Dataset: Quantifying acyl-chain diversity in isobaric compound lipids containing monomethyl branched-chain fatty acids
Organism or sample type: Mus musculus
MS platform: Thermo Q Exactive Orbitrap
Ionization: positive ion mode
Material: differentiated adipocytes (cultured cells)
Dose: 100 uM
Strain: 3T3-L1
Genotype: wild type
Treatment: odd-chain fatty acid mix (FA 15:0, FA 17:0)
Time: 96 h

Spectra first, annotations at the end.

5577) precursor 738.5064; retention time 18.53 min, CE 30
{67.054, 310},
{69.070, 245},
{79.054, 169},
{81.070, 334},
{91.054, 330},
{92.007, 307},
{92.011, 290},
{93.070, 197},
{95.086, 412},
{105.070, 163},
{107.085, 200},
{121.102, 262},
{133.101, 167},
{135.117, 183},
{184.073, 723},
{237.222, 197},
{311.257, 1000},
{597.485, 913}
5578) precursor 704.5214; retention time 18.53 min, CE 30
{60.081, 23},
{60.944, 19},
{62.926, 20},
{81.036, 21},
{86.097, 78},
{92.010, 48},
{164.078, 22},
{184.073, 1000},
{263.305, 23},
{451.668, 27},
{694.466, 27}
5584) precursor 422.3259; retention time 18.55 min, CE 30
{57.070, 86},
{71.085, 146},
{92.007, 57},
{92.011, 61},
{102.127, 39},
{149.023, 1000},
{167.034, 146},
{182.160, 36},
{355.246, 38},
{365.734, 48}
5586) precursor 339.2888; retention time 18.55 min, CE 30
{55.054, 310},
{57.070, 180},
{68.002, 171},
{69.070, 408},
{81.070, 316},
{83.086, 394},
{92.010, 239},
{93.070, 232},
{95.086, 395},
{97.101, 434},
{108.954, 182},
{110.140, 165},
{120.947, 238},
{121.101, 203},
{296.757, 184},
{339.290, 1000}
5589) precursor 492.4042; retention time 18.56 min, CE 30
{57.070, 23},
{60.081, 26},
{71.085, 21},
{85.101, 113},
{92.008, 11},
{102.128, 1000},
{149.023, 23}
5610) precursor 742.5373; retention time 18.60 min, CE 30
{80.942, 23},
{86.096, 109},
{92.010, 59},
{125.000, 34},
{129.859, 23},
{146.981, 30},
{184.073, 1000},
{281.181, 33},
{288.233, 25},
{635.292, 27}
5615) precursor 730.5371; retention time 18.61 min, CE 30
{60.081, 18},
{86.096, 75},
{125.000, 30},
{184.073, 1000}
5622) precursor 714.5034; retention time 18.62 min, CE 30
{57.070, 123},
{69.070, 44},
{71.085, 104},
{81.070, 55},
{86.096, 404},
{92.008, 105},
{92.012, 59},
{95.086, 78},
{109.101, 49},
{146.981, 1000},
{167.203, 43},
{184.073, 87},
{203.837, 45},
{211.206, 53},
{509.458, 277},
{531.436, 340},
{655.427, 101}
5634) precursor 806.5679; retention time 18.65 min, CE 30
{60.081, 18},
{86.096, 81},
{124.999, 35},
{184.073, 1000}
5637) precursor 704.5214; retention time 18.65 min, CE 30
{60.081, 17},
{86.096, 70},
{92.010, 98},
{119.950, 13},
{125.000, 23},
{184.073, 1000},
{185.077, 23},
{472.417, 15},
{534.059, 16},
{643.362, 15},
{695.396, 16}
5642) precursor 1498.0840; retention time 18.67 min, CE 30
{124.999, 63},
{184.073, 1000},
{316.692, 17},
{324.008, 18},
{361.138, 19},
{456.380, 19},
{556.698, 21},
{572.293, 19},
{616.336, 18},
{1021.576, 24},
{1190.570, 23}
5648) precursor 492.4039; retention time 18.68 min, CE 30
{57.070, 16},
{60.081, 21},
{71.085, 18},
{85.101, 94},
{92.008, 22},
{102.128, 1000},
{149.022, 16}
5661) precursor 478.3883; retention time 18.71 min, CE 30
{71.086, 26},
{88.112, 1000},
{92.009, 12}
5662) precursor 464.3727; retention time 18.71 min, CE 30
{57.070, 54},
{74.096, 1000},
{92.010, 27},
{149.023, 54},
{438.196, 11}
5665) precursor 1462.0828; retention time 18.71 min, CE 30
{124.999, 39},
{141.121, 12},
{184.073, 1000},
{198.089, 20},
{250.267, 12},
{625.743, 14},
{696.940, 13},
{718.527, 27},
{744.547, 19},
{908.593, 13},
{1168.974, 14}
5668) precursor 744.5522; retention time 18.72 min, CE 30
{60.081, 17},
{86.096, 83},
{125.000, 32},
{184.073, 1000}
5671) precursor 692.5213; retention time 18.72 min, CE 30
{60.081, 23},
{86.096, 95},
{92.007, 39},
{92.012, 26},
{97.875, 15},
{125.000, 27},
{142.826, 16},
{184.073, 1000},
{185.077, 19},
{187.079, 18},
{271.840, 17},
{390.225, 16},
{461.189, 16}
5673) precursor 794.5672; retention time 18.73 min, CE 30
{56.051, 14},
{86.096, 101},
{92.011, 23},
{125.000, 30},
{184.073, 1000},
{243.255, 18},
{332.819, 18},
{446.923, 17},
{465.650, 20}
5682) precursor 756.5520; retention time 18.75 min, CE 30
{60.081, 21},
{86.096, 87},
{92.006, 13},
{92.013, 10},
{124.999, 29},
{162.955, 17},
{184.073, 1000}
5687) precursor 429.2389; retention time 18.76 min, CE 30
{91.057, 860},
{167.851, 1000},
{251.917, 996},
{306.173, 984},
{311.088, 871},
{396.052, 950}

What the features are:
5577 (738.5064): Composition C41H73NO8P+; not identified further.
Peaks:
  m/z 311.257 C19H35O3+
  m/z 184.073 C5H15NO4P+
  m/z 135.117 C10H15+
  m/z 133.101 C10H13+
  m/z 121.102 C9H13+
  m/z 107.085 C8H11+
  m/z 105.070 C8H9+
  m/z 95.086 C7H11+
  m/z 93.070 C7H9+
  m/z 91.054 C7H7+
  m/z 81.070 C6H9+
  m/z 79.054 C6H7+
  m/z 69.070 C5H9+
  m/z 67.054 C5H7+
5578 (704.5214): Level 3: PC 30:1 | C38H74NO8P | [M+H]+.
Peaks:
  m/z 184.073 C5H15NO4P+
  m/z 86.097 C5H12N+
5584 (422.3259): C25H44NO4+; most likely C25H40O4 as [M+NH4]+. No structure assigned.
Peaks:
  m/z 167.034 C8H7O4+
  m/z 149.023 C8H5O3+
  m/z 71.085 C5H11+
  m/z 57.070 C4H9+
5586 (339.2888): Composition C21H39O3+; not identified further. May be an in-source fragment.
Peaks:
  m/z 339.290 C21H39O3+ (precursor)
  m/z 121.101 C9H13+
  m/z 97.101 C7H13+
  m/z 95.086 C7H11+
  m/z 93.070 C7H9+
  m/z 83.086 C6H11+
  m/z 81.070 C6H9+
  m/z 69.070 C5H9+
  m/z 57.070 C4H9+
  m/z 55.054 C4H7+
5589 (492.4042): Best ion formula, uncertain: C30H54NO4+.
Peaks:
  m/z 85.101 C6H13+
5610 (742.5373): [M+H]+ of PE 36:3, C41H76NO8P.
Peaks:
  m/z 184.073 C5H15NO4P+
  m/z 86.096 C5H12N+
5615 (730.5371): Composition C40H77NO8P+; not identified further.
Peaks:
  m/z 184.073 C5H15NO4P+
  m/z 86.096 C5H12N+
5622 (714.5034): C37H74NNaO8P+; most likely C37H74NO8P as [M+Na]+. No structure assigned.
Peaks:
  m/z 655.427 C34H65NaO8P+ (loss of C3H9N)
  m/z 531.436 C32H60NaO4+
  m/z 509.458 C35H59NO+•
  m/z 211.206 C14H27O+
  m/z 146.981 C2H5NaO4P+
  m/z 109.101 C8H13+
  m/z 95.086 C7H11+
  m/z 86.096 C5H12N+
  m/z 81.070 C6H9+
  m/z 71.085 C5H11+
  m/z 69.070 C5H9+
  m/z 57.070 C4H9+
5634 (806.5679): [M+H]+ of PC 38:6, C46H80NO8P.
Peaks:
  m/z 184.073 C5H15NO4P+
  m/z 86.096 C5H12N+
5637 (704.5214): phosphatidylcholine; PC 30:1; C38H74NO8P; [M+H]+.
Peaks:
  m/z 184.073 C5H15NO4P+
  m/z 86.096 C5H12N+
5642 (1498.0840): Unknown.
5648 (492.4039): Best ion formula, uncertain: C30H54NO4+.
Peaks:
  m/z 85.101 C6H13+
5661 (478.3883): Composition C29H52NO4+; not identified further. Class: Steroids and steroid derivatives.
Peaks:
  m/z 88.112 C5H14N+
5662 (464.3727): Best ion formula, uncertain: C28H50NO4+.
Peaks:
  m/z 149.023 C8H5O3+
  m/z 74.096 C4H12N+
  m/z 57.070 C4H9+
5665 (1462.0828): Unknown.
5668 (744.5522): C41H79NO8P+; most likely C41H78NO8P as [M+H]+. No structure assigned.
Peaks:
  m/z 184.073 C5H15NO4P+
  m/z 86.096 C5H12N+
5671 (692.5213): Fragments are those of a phosphatidylcholine. Mass fits PC 29:0, C37H74NO8P, as [M+H]+.
Peaks:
  m/z 184.073 C5H15NO4P+
  m/z 86.096 C5H12N+
5673 (794.5672): Composition C45H81NO8P+; not identified further. Class: Glycerophospholipids.
Peaks:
  m/z 184.073 C5H15NO4P+
  m/z 86.096 C5H12N+
5682 (756.5520): Fragments are those of a phosphatidylcholine. Mass fits PC 34:3, C42H78NO8P, as [M+H]+.
Peaks:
  m/z 184.073 C5H15NO4P+
  m/z 86.096 C5H12N+
5687 (429.2389): Unassigned.
